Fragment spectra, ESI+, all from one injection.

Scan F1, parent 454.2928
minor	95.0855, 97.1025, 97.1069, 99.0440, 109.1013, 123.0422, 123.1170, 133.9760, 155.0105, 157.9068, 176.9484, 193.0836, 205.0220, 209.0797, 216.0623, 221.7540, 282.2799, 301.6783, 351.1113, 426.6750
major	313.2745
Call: Level 3: LPE 16:0 | C21H44NO7P | [M+H]+. RT = 474 s.
Peak formulas, by exact mass: 313.2745: C19H37O3+ (loss of C2H8NO4P); 282.2799: C18H36NO+ (loss of C3H9O6P); 155.0105: C3H8O5P+

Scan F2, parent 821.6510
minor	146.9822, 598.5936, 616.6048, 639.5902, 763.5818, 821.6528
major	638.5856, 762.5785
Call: C46H91N2NaO6P+; most likely C46H91N2O6P as [M+Na]+. No structure assigned. RT = 1369 s.
Peak formulas, by exact mass: 821.6528: precursor; 762.5785: C43H82NNaO6P+ (loss of C3H9N); 146.9822: C2H5NaO4P+

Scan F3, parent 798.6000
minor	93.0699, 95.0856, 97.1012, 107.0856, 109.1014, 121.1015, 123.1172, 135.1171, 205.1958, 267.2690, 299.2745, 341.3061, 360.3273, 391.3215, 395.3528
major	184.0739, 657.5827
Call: Composition C45H85NO8P+; not identified further. Class: Glycerophospholipids. RT = 1389 s.
Peak formulas, by exact mass: 657.5827: C43H77O4+ (loss of C2H8NO4P); 184.0739: C5H15NO4P+

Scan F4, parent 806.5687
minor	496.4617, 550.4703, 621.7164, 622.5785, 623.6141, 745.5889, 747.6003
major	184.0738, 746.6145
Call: Level 3: PC 38:6 | C46H80NO8P | [M+H]+. RT = 1119 s.
Peak formulas, by exact mass: 622.5785: C39H76NO4+ (loss of C7H5O4P); 184.0738: C5H15NO4P+

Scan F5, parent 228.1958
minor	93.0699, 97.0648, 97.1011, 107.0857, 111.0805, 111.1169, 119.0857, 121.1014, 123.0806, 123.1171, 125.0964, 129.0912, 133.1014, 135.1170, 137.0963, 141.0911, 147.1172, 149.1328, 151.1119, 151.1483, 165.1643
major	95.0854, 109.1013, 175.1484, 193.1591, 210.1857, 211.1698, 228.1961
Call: Composition C13H26NO2+; not identified further. RT = 598 s.
Peak formulas, by exact mass: 228.1961: precursor; 211.1698: C13H23O2+ (loss of NH3); 210.1857: C13H24NO+ (loss of H2O); 193.1591: C13H21O+ (loss of H2O + NH3); 175.1484: C13H19+ (loss of 2 H2O + NH3); 165.1643: C12H21+ (loss of CH5NO2); 151.1483: C11H19+ (loss of C2H7NO2); 151.1119: C10H15O+ (loss of C3H11NO); 149.1328: C11H17+ (loss of C2H9NO2); 147.1172: C11H15+ (loss of C2H11NO2); 141.0911: C8H13O2+ (loss of C5H13N); 135.1170: C10H15+ (loss of C3H11NO2); 133.1014: C10H13+ (loss of C3H13NO2); 129.0912: C7H13O2+ (loss of C6H13N); 125.0964: C8H13O+ (loss of C5H13NO); 123.1171: C9H15+ (loss of C4H11NO2); 123.0806: C8H11O+ (loss of C5H15NO); 121.1014: C9H13+ (loss of C4H13NO2); 119.0857: C9H11+ (loss of C4H15NO2); 111.1169: C8H15+ (loss of C5H11NO2); 111.0805: C7H11O+ (loss of C6H15NO); 109.1013: C8H13+ (loss of C5H13NO2); 97.1011: C7H13+ (loss of C6H13NO2); 97.0648: C6H9O+ (loss of C7H17NO); 95.0854: C7H11+ (loss of C6H15NO2); 93.0699: C7H9+ (loss of C6H17NO2)

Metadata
Sample origin: Homo sapiens
Instrument: LTQ Orbitrap Velos
Sample: method: lipidomics LC-MS/MS positive mode, LTQ Orbitrap Velos; treatment: mock infection (no virus); time: 48 h; material: hepatocarcinoma cell line cells; extract: chloroform/methanol lipid phase (MPLEx)
Data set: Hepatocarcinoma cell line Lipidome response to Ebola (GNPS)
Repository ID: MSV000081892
